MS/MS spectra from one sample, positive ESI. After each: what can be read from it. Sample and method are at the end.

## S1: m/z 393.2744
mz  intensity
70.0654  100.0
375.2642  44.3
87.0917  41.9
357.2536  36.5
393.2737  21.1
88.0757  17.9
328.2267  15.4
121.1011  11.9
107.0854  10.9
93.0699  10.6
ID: Likely formula C22H36N2O4 ([M+H]+, ion C22H37N2O4+). (p = 0.85). tR 265 s.
Fragment ions: 393.2737 = C22H37N2O4+ precursor | 375.2642 = C22H35N2O3+ (loss of H2O) | 357.2536 = C22H33N2O2+ (loss of 2 H2O) | 328.2267 = C21H30NO2+ (loss of CH7NO2) | 121.1011 = C9H13+ | 107.0854 = C8H11+ | 93.0699 = C7H9+ | 88.0757 = C4H10NO+ | 87.0917 = C4H11N2+ | 70.0654 = C4H8N+

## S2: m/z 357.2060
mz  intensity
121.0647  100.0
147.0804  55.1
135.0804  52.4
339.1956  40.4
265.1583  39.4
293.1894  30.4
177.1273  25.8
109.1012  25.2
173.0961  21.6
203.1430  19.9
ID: Composition C22H29O4+; not identified further. (p = 1.00). tR 264 s.
Fragment ions: 339.1956 = C22H27O3+ (loss of H2O) | 293.1894 = C21H25O+ (loss of CH2O2 + H2O) | 265.1583 = C19H21O+ (loss of C3H8O3) | 203.1430 = C14H19O+ | 177.1273 = C12H17O+ | 173.0961 = C12H13O+ | 147.0804 = C10H11O+ | 135.0804 = C9H11O+ | 121.0647 = C8H9O+ | 109.1012 = C8H13+

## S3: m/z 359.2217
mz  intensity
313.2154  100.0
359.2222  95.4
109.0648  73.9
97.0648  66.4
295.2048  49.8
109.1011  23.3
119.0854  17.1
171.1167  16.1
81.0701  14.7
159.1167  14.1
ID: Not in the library, but it fragments like 3,20-Dioxopregn-4-en-17-yl acetate (CC(=O)OC1(C(C)=O)CCC2C3CC=C4CC(=O)CCC4(C)C3CCC21C) offset by -14.0157 = -CH2. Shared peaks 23, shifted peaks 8. Formula C22H30O4, [M+H]+. Treat the relationship as a lead only. tR 274 s.
Fragment ions: 359.2222 = C22H31O4+ precursor | 313.2154 = C21H29O2+ (loss of CH2O2) | 295.2048 = C21H27O+ (loss of CH2O2 + H2O) | 171.1167 = C13H15+ | 159.1167 = C12H15+ | 119.0854 = C9H11+ | 109.0648 = C7H9O+ | 97.0648 = C6H9O+ | 81.0701 = C6H9+

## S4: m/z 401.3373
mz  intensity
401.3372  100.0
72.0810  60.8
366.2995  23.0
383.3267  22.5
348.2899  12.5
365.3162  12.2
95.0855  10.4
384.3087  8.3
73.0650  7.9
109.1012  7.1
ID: Likely formula C22H44N2O4 ([M+H]+, ion C22H45N2O4+). (p = 0.97). tR 266 s.
Fragment ions: 401.3372 = C22H45N2O4+ precursor | 383.3267 = C22H43N2O3+ (loss of H2O) | 366.2995 = C22H40NO3+ (loss of H2O + NH3) | 365.3162 = C22H41N2O2+ (loss of 2 H2O) | 348.2899 = C22H38NO2+ (loss of 2 H2O + NH3) | 109.1012 = C8H13+ | 95.0855 = C7H11+ | 73.0650 = C4H9O+ | 72.0810 = C4H10N+

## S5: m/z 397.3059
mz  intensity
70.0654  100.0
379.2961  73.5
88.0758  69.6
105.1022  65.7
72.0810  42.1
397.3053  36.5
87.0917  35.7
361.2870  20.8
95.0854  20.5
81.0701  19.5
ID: Composition C22H41N2O4+; not identified further. (p = 0.95). tR 254 s.
Fragment ions: 397.3053 = C22H41N2O4+ precursor | 379.2961 = C22H39N2O3+ (loss of H2O) | 105.1022 = C4H13N2O+ | 95.0854 = C7H11+ | 88.0758 = C4H10NO+ | 87.0917 = C4H11N2+ | 81.0701 = C6H9+ | 72.0810 = C4H10N+ | 70.0654 = C4H8N+

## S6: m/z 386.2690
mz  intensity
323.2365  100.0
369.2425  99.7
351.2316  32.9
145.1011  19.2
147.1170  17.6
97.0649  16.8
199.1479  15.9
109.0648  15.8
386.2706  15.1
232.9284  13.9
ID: Composition C24H36NO3+; not identified further. Class: Steroids and steroid derivatives. (p = 1.00). tR 274 s.
Fragment ions: 386.2706 = C24H36NO3+ precursor | 369.2425 = C24H33O3+ (loss of NH3) | 351.2316 = C24H31O2+ (loss of H2O + NH3) | 323.2365 = C23H31O+ (loss of CH5NO2) | 199.1479 = C15H19+ | 147.1170 = C11H15+ | 145.1011 = C11H13+ | 109.0648 = C7H9O+ | 97.0649 = C6H9O+

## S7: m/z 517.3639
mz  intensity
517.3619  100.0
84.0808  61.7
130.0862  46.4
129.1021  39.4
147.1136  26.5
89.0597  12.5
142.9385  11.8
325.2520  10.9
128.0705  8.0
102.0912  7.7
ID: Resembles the [M+H-H2O]+ spectrum of Lys-CDCA (CC(CCC(=O)NC(CCCCN)C(=O)O)C1CCC2C3C(O)CC4CC(O)CCC4(C)C3CCC12C, m/z 503.3843); the precursor differs by +O -H2. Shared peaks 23, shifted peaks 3. That gives C30H49N2O5+. The scaffold is a hypothesis. tR 261 s.
Fragment ions: 517.3619 = C30H49N2O5+ precursor | 147.1136 = C6H15N2O2+ | 130.0862 = C6H12NO2+ | 129.1021 = C6H13N2O+ | 128.0705 = C6H10NO2+ | 84.0808 = C5H10N+

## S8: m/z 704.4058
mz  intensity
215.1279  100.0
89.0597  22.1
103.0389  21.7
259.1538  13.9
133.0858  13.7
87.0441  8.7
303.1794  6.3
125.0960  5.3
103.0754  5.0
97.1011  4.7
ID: Likely formula C31H58O16 ([M+NH4]+, ion C31H62NO16+). (p = 0.95). tR 253 s.
Fragment ions: 303.1794 = C15H27O6+ | 259.1538 = C13H23O5+ | 215.1279 = C11H19O4+ | 125.0960 = C8H13O+ | 103.0754 = C5H11O2+ | 103.0389 = C4H7O3+ | 97.1011 = C7H13+ | 89.0597 = C4H9O2+ | 87.0441 = C4H7O2+
Structure candidates for C31H58O16 [M+NH4]+, most likely first: O=C(O)CCCCCCCC(=O)OCCOCCOCCOCCOCCOCCOCCOCCOCCOCCOCC(=O)O (in silico): 0.22 | other: 0.78

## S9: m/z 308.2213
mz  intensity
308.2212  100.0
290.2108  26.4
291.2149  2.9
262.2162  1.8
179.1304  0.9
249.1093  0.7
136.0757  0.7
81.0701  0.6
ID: Likely formula C18H29NO3 ([M+H]+, ion C18H30NO3+). (p = 0.99). tR 249 s.
Fragment ions: 308.2212 = C18H30NO3+ precursor | 290.2108 = C18H28NO2+ (loss of H2O) | 262.2162 = C17H28NO+ (loss of CH2O2)
Structure candidates for C18H29NO3 [M+H]+, most likely first: 1-hydroxy-12-(5-hydroxy-6-methylpyridin-2-yl)dodecan-6-one, Cc1nc(CCCCCCC(=O)CCCCCO)ccc1O: 0.06 | 12-(4-hydroxyanilino)dodecanoic acid, O=C(O)CCCCCCCCCCCNc1ccc(O)cc1: 0.04 | O=C(O)CC1(CN2CC3(CCCCC3)CC2=O)CCCCC1: 0.03 | other: 0.87

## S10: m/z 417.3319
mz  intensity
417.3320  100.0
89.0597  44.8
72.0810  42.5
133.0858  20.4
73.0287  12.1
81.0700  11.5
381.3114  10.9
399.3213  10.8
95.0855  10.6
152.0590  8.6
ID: Likely formula C22H44N2O5 ([M+H]+, ion C22H45N2O5+). (p = 0.77). tR 241 s.
Fragment ions: 417.3320 = C22H45N2O5+ precursor | 399.3213 = C22H43N2O4+ (loss of H2O) | 381.3114 = C22H41N2O3+ (loss of 2 H2O) | 95.0855 = C7H11+ | 81.0700 = C6H9+ | 73.0287 = C3H5O2+ | 72.0810 = C4H10N+

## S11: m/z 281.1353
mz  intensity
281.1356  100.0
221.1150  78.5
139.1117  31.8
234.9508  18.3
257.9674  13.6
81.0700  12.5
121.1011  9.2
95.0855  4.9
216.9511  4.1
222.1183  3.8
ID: Likely formula C13H22O5 ([M+Na]+, ion C13H22NaO5+). This ion alone may not settle the call. (p = 0.91). tR 250 s.
Fragment ions: 281.1356 = C13H22NaO5+ precursor | 221.1150 = C11H18NaO3+ (loss of C2H4O2) | 139.1117 = C9H15O+ | 121.1011 = C9H13+ | 95.0855 = C7H11+ | 81.0700 = C6H9+

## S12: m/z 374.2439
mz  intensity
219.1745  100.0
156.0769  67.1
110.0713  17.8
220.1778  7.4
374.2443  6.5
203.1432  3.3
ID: Likely formula C21H31N3O3 ([M+H]+, ion C21H32N3O3+). (p = 0.98). tR 244 s.
Fragment ions: 374.2443 = C21H32N3O3+ precursor | 219.1745 = C15H23O+ | 156.0769 = C6H10N3O2+ | 110.0713 = C5H8N3+
Structure candidates for C21H31N3O3 [M+H]+, most likely first: CC(C)(C)c1cc(CNC(Cc2cnc[nH]2)C(=O)O)cc(C(C)(C)C)c1O (in silico): 0.20 | other: 0.80

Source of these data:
Sample origin: Homo sapiens
MS platform: Q Exactive
Study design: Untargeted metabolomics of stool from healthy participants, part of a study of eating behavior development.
Clinical group: healthy
Extract: ethanol-water (9:1)
Material: stool
Method: C18 RP-UHPLC, Q Exactive, positive mode
Data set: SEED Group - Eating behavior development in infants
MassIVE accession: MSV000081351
